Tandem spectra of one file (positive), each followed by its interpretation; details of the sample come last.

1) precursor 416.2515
70.0655 (20) C4H8N+
72.0811 (46) C4H10N+
75.0556 (44) C2H7N2O+
84.0446 (8) C4H6NO+
84.0809 (6) C5H10N+
86.0965 (26) C5H12N+
129.0659 (15) C5H9N2O2+
129.1022 (7) C6H13N2O+
132.1020 (8) C6H14NO2+
141.0658 (8) C6H9N2O2+
143.1179 (4) C7H15N2O+
152.0341 (10) C7H6NO3+
169.0609 (41) C7H9N2O3+
186.0874 (100) C7H12N3O3+
187.0903 (8)
231.1704 (25) C11H23N2O3+
247.1104 (10)
285.1554 (16) C12H21N4O4+
ID: Likely formula C18H33N5O6 ([M+H]+, ion C18H34N5O6+). Retention 108 s.

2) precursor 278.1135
57.0704 (3)
70.0655 (10) C4H8N+
72.0812 (3)
84.0809 (5) C5H10N+
86.0966 (11) C5H12N+
120.0811 (3)
129.1023 (4)
149.0235 (10) C8H5O3+
171.0915 (2)
173.1282 (2)
198.1027 (6) C12H12N3+ loss of CH4O4
216.1135 (100) C12H14N3O+ loss of CH2O3
217.1168 (15)
242.0926 (21) C13H12N3O2+ loss of 2 H2O
243.0959 (3)
260.1029 (23) C13H14N3O3+ loss of H2O
261.1059 (5)
278.1134 (18) precursor
ID: The ion is C13H16N3O4+. Retention 114 s.

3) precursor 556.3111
70.0655 (59) C4H8N+
72.0811 (17) C4H10N+
84.0809 (5) C5H10N+
86.0966 (19) C5H12N+
129.1021 (5) C6H13N2O+
133.0609 (10) C4H9N2O3+
141.1022 (5) C7H13N2O+
155.1182 (6) C8H15N2O+
183.1127 (6) C9H15N2O2+
200.1394 (52) C9H18N3O2+
201.1422 (5)
213.0869 (10) C9H13N2O4+
228.1345 (31) C10H18N3O3+
229.1368 (3)
230.1137 (100)
231.1171 (8)
327.2030 (15)
329.1820 (5) C14H25N4O5+
ID: Likely formula C24H41N7O8 ([M+H]+, ion C24H42N7O8+). Retention 111 s.
Structure candidates for C24H41N7O8 [M+H]+, most likely first: 0.12 CCC(C)C(NC(=O)C(N)CC(N)=O)C(=O)NC(C(=O)N1CCCC1C(=O)NC(CC(N)=O)C(=O)O)C(C)C (in silico); 0.03 CC(C)CC(NC(=O)C(N)CC(N)=O)C(=O)NC(C(=O)N1CCCC1C(=O)NC(CC(N)=O)C(=O)O)C(C)C (in silico); 0.85 other

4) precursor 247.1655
56.0500 (7) C3H6N+
58.0657 (4) C3H8N+
74.0604 (53) C3H8NO+
76.0396 (4)
84.0445 (6) C4H6NO+
86.0966 (59) C5H12N+
87.0999 (6)
101.0710 (4) C4H9N2O+
120.0809 (4) C8H10N+
124.0869 (4)
142.1227 (6) C8H16NO+
146.1177 (100) C7H16NO2+
147.1215 (8)
170.1179 (4)
187.1443 (23) C9H19N2O2+ loss of C2H4O2
188.1282 (5)
229.1547 (5) C11H21N2O3+ loss of H2O
247.1653 (18) precursor
ID: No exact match. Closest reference: Thr-Ile, CCC(C)C(NC(=O)C(N)C(C)O)C(=O)O ([M+H]+ 233.1496), shifted by +14.0157 (+CH2). Likely C11H22N2O4, observed as [M+H]+. Suggests one more CH2 (methylated form or homolog). The formula is firmer than the structure. Retention 113 s.

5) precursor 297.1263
56.0500 (39) C3H6N+
61.0111 (12) C2H5S+
70.0655 (7) C4H8N+
72.0812 (4) C4H10N+
74.0604 (4) C3H8NO+
84.0810 (7) C5H10N+
86.0965 (14) C5H12N+
88.0394 (5)
104.0529 (100) C4H10NS+
105.0567 (4)
120.0808 (21) C8H10N+ phenylalanine immonium
129.1023 (7)
136.0759 (4)
166.0864 (15) C9H12NO2+
173.1287 (4)
232.9284 (3)
249.1231 (4) C13H17N2O3+ loss of CH4S
297.1254 (8) precursor
ID: Level 2: H-Met-Phe-OH | C14H20N2O3S | [M+H]+ | CSCCC(N)C(=O)NC(Cc1ccccc1)C(=O)O. Retention 124 s.

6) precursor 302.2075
70.0655 (3) C4H8N+
72.0811 (62) C4H10N+
73.0844 (3)
84.0810 (3) C5H10N+
86.0966 (19) C5H12N+
129.1023 (2) C6H13N2O+
132.1020 (8) C6H14NO2+
143.1180 (100) C7H15N2O+
144.1217 (8)
171.1129 (35)
172.1168 (3)
231.1704 (3)
ID: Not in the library, but it fragments like H-Leu-Ile-OH (CCC(C)C(NC(=O)C(N)CC(C)C)C(=O)O) offset by +57.0215 = +C2H3NO. Formula C14H27N3O4, [M+H]+. The link is tentative. Retention 108 s.

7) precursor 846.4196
70.0655 (53) C4H8N+
72.0810 (27) C4H10N+
74.0603 (19) C3H8NO+
86.0966 (50) C5H12N+
171.0766 (16) C7H11N2O3+
173.1288 (29) C8H17N2O2+
189.0872 (14)
201.1230 (14) C9H17N2O3+
212.1030 (8) C9H14N3O3+
217.0828 (60)
217.1182 (100) C9H17N2O4+
255.0978 (8)
286.1030 (60)
304.1130 (29)
313.1497 (14)
331.1611 (40)
389.2047 (8)
399.1876 (14)
ID: Likely formula C35H59N9O15 ([M+H]+, ion C35H60N9O15+). Retention 121 s.

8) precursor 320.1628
70.0655 (88) C4H8N+
72.0811 (28) C4H10N+
84.0810 (30) C5H10N+
86.0966 (100) C5H12N+
104.0530 (20) C4H10NS+
110.0714 (11) C5H8N3+
113.0712 (13) C5H9N2O+
120.0809 (20) C8H10N+
127.0867 (68) C6H11N2O+
129.1024 (29) C6H13N2O+
133.0316 (12) C5H9O2S+
136.0759 (10) C8H10NO+
143.1181 (72) C7H15N2O+
150.0585 (39) C5H12NO2S+
155.0816 (32) C7H11N2O2+
171.1129 (14) C8H15N2O2+
263.1394 (11)
320.1631 (10) precursor
ID: Likely formula C13H25N3O4S ([M+H]+, ion C13H26N3O4S+). Retention 114 s.
Structure candidates for C13H25N3O4S [M+H]+, most likely first: 0.21 Gly-Leu-Met, CSCCC(NC(=O)C(CC(C)C)NC(=O)CN)C(=O)O; 0.04 Gly-Ile-Met, CCC(C)C(NC(=O)CN)C(=O)NC(CCSC)C(=O)O; 0.75 other

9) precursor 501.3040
70.0655 (10) C4H8N+
83.0606 (9) C4H7N2+
84.0445 (14) C4H6NO+
86.0966 (100) C5H12N+
101.0711 (11) C4H9N2O+
129.0658 (9) C5H9N2O2+
129.1023 (9) C6H13N2O+
130.0500 (32) C5H8NO3+
147.0765 (93) C5H11N2O3+
196.1446 (35) C10H18N3O+
197.1287 (31) C10H17N2O2+
214.1551 (36) C10H20N3O2+
224.1396 (26) C11H18N3O2+
242.1500 (28) C11H20N3O3+
243.1325 (8)
260.1605 (44) C11H22N3O4+
355.2345 (22) C17H31N4O4+
483.2926 (10) C22H39N6O6+ loss of H2O
ID: Likely formula C22H40N6O7 ([M+H]+, ion C22H41N6O7+). Retention 114 s.
Structure candidates for C22H40N6O7 [M+H]+, most likely first: 0.11 CC(C)CC(NC(=O)C(N)CCC(N)=O)C(=O)NC(CC(C)C)C(=O)NC(CCC(N)=O)C(=O)O (in silico); 0.04 CCC(C)C(NC(=O)C(N)CCC(N)=O)C(=O)NC(CC(C)C)C(=O)NC(CCC(N)=O)C(=O)O (in silico); 0.85 other

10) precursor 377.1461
57.0340 (8) C3H5O+
69.0339 (13) C4H5O+
70.0655 (7)
72.0812 (7)
81.0338 (6) C5H5O+
86.0966 (16)
99.0441 (10) C5H7O2+
104.0528 (6)
120.0808 (6)
129.1023 (5)
164.1073 (7)
172.0870 (7) C10H10N3+
200.1280 (7)
216.0769 (5) C11H10N3O2+
243.0877 (92)
244.0912 (14)
323.1964 (17)
377.1460 (100) precursor
ID: C17H20N4O6, [M+H]+: Riboflavin or an isomer (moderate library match). Cc1cc2nc3c(=O)[nH]c(=O)nc-3n(CC(O)C(O)C(O)CO)c2cc1C. Retention 123 s.

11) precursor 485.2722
70.0655 (100) C4H8N+
72.0811 (41) C4H10N+
74.0604 (7) C3H8NO+
84.0445 (8) C4H6NO+
84.0809 (25) C5H10N+
86.0966 (53) C5H12N+
101.0710 (11) C4H9N2O+
110.0713 (11) C5H8N3+
115.0865 (17) C5H11N2O+
120.0809 (11) C8H10N+
129.1022 (26) C6H13N2O+
136.0756 (10) C8H10NO+
155.0815 (8) C7H11N2O2+
157.1339 (12) C8H17N2O+
203.1027 (8) C8H15N2O4+
215.1390 (8) C10H19N2O3+
226.1188 (24) C10H16N3O3+
357.2140 (15) C16H29N4O5+
ID: Likely formula C21H36N6O7 ([M+H]+, ion C21H37N6O7+). Retention 117 s.

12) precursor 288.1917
55.0548 (6) C4H7+
60.0449 (4) C2H6NO+
69.0703 (6) C5H9+
70.0655 (21) C4H8N+
72.0811 (100) C4H10N+
84.0445 (5) C4H6NO+
84.0810 (20) C5H10N+
86.0966 (78) C5H12N+
90.9768 (5)
110.0712 (4) C5H8N3+
120.0808 (15) C8H10N+
129.1023 (58) C6H13N2O+
130.0862 (5) C6H12NO2+
132.1020 (23) C6H14NO2+
143.1179 (12) C7H15N2O+
157.0972 (25) C7H13N2O2+
175.1198 (5)
189.1236 (21) C8H17N2O3+ loss of C5H9NO
ID: Likely formula C13H25N3O4 ([M+H]+, ion C13H26N3O4+). Retention 115 s.
Structure candidates for C13H25N3O4 [M+H]+, most likely first: 0.36 Val-Gly-Ile, CCC(C)C(NC(=O)CNC(=O)C(N)C(C)C)C(=O)O; 0.09 Val-Gly-Leu, CC(C)CC(NC(=O)CNC(=O)C(N)C(C)C)C(=O)O; 0.55 other

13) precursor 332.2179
72.0811 (100) C4H10N+
74.0603 (40) C3H8NO+
84.0810 (7) C5H10N+
86.0965 (30) C5H12N+
123.0441 (8) C7H7O2+
128.1070 (41) C7H14NO+
132.1019 (18) C6H14NO2+
138.0915 (6) C8H12NO+
146.1175 (7) C7H16NO2+
173.1286 (74) C8H17N2O2+
174.1318 (6)
187.1443 (10) C9H19N2O2+
201.1234 (70) C9H17N2O3+
202.1270 (7)
215.1393 (7) C10H19N2O3+
233.1496 (53) C10H21N2O4+ loss of C5H9NO
234.1529 (7)
314.2069 (6) C15H28N3O4+ loss of H2O
ID: Likely formula C15H29N3O5 ([M+H]+, ion C15H30N3O5+). Likely class: Polypeptides. Retention 119 s.
Structure candidates for C15H29N3O5 [M+H]+, most likely first: 0.13 Val-Thr-Leu, CC(C)CC(NC(=O)C(NC(=O)C(N)C(C)C)C(C)O)C(=O)O; 0.05 Val-Thr-Ile, CCC(C)C(NC(=O)C(NC(=O)C(N)C(C)C)C(C)O)C(=O)O; 0.82 other

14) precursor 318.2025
60.0449 (5) C2H6NO+
70.0655 (2)
72.0811 (19) C4H10N+
86.0966 (10) C5H12N+
87.0554 (8) C3H7N2O+
114.0914 (8) C6H12NO+
132.1020 (6) C6H14NO2+
159.1130 (100) C7H15N2O2+
160.1166 (8)
173.1287 (6) C8H17N2O2+
187.1078 (27) C8H15N2O3+
188.1111 (3)
ID: Likely formula C14H27N3O5 ([M+H]+, ion C14H28N3O5+). Retention 109 s.
Structure candidates for C14H27N3O5 [M+H]+, most likely first: 0.15 Ser-Val-Leu, CC(C)CC(NC(=O)C(NC(=O)C(N)CO)C(C)C)C(=O)O; 0.12 Ser-Val-Ile, CCC(C)C(NC(=O)C(NC(=O)C(N)CO)C(C)C)C(=O)O; 0.73 other

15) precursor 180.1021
55.0548 (22) C4H7+
56.9653 (8)
59.0496 (6) C3H7O+
80.0497 (89) C5H6N+
81.0529 (6)
83.0493 (12) C5H7O+ loss of C5H7NO
94.0652 (7) C6H8N+ loss of C4H6O2
97.9914 (4)
101.0598 (44) C5H9O2+ loss of C5H5N
105.0335 (7) C7H5O+ loss of C3H9NO
119.0855 (6) C9H11+ loss of CH3NO2
120.0809 (38) C8H10N+ loss of C2H4O2
121.0647 (4) C8H9O+ loss of C2H5NO
121.1012 (5) C9H13+ loss of CHNO2
135.0802 (4) C9H11O+ loss of CH3NO
139.0865 (4)
150.0915 (10) C9H12NO+ loss of CH2O
180.1019 (100) precursor
ID: The ion is C10H14NO2+. Retention 117 s.
Structure candidates for C10H14NO2 [M]+, most likely first: 0.29 carboxybutylpyridinium, O=C(O)CCCC[n+]1ccccc1; 0.71 other

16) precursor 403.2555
70.0655 (4)
72.0811 (4) C4H10N+
74.0603 (12) C3H8NO+
86.0966 (100) C5H12N+
87.0998 (6)
131.0816 (6) C5H11N2O2+
132.1020 (15) C6H14NO2+
142.1227 (21) C8H16NO+
143.1176 (12) C7H15N2O+
159.0766 (19) C6H11N2O3+
187.1442 (39) C9H19N2O2+
188.1477 (4)
189.1234 (23) C8H17N2O3+
197.1285 (5) C10H17N2O2+
215.1393 (38) C10H19N2O3+
216.1430 (4)
254.1498 (6) C12H20N3O3+
290.1707 (15) C12H24N3O5+
ID: Likely formula C18H34N4O6 ([M+H]+, ion C18H35N4O6+). Likely class: Polypeptides. Retention 127 s.

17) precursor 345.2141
70.0655 (4)
72.0811 (49) C4H10N+
86.0966 (18) C5H12N+
87.0554 (5) C3H7N2O+
88.0394 (3)
127.0866 (13) C6H11N2O+
130.0865 (2)
132.1020 (6) C6H14NO2+
141.1022 (20) C7H13N2O+
152.0707 (5) C8H10NO2+
169.0973 (20) C8H13N2O2+
186.1238 (100) C8H16N3O2+
187.1275 (9)
200.1394 (5) C9H18N3O2+
214.1187 (26) C9H16N3O3+
215.1221 (3)
231.1706 (2)
311.1592 (5)
ID: Likely formula C15H28N4O5 ([M+H]+, ion C15H29N4O5+). Retention 107 s.
Structure candidates for C15H28N4O5 [M+H]+, most likely first: 0.11 Asn-Val-Ile, CCC(C)C(NC(=O)C(NC(=O)C(N)CC(N)=O)C(C)C)C(=O)O; 0.05 Asn-Val-Leu, CC(C)CC(NC(=O)C(NC(=O)C(N)CC(N)=O)C(C)C)C(=O)O; 0.84 other

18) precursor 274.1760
70.0655 (14) C4H8N+
72.0812 (19) C4H10N+
83.0606 (42) C4H7N2+
84.0446 (39) C4H6NO+
84.0809 (24) C5H10N+
86.0966 (100) C5H12N+
110.0712 (7) C5H8N3+
120.0809 (15) C8H10N+
129.1025 (17) C6H13N2O+
130.0869 (8) C6H12NO2+
143.1179 (16) C7H15N2O+
146.1177 (44) C7H16NO2+
196.1448 (19) C10H18N3O+ loss of C2H6O3
197.1286 (52) C10H17N2O2+ loss of C2H7NO2
225.1238 (11) C11H17N2O3+ loss of CH7NO
232.9288 (9)
256.1657 (82) C12H22N3O3+ loss of H2O
257.1476 (26)
ID: Likely formula C12H23N3O4 ([M+H]+, ion C12H24N3O4+). Likely class: Carboxylic acids and derivatives. Retention 108 s.

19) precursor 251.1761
70.0655 (6) C4H8N+
72.0811 (9) C4H10N+
84.0446 (7) C4H6NO+
84.0809 (12) C5H10N+
86.0966 (34) C5H12N+
104.0707 (6) C4H10NO2+
120.0809 (100) C8H10N+
121.0844 (10)
129.1022 (12) C6H13N2O+
130.0500 (6)
135.0915 (11) C8H11N2+
146.0598 (7)
163.0869 (14) C9H11N2O+ loss of C5H12O
181.0975 (13) C9H13N2O2+ loss of C5H10
185.0489 (9)
203.0589 (7)
229.0387 (7)
251.1756 (63) precursor
ID: The ion is C14H23N2O2+. Retention 112 s.

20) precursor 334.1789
56.0501 (8) C3H6N+
70.0655 (23) C4H8N+
72.0812 (17) C4H10N+
84.0810 (16) C5H10N+
86.0966 (56) C5H12N+
104.0529 (20) C4H10NS+
110.0713 (9) C5H8N3+
116.0707 (10) C5H10NO2+
120.0808 (16) C8H10N+
127.0867 (100) C6H11N2O+
129.1023 (19) C6H13N2O+
132.1018 (10) C6H14NO2+
136.0620 (7)
136.0757 (8) C8H10NO+
143.1181 (8) C7H15N2O+
175.0901 (62) C7H15N2OS+
203.0854 (21) C8H15N2O2S+
241.0728 (7)
ID: Likely formula C14H27N3O4S ([M+H]+, ion C14H28N3O4S+). Likely class: Carboxylic acids and derivatives. Retention 122 s.
Structure candidates for C14H27N3O4S [M+H]+, most likely first: 0.25 Ala-Met-Ile, CCC(C)C(NC(=O)C(CCSC)NC(=O)C(C)N)C(=O)O; 0.75 other

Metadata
Species: Rattus norvegicus
MS platform: Q Exactive
Material: feces
Study: ONR RatStudy
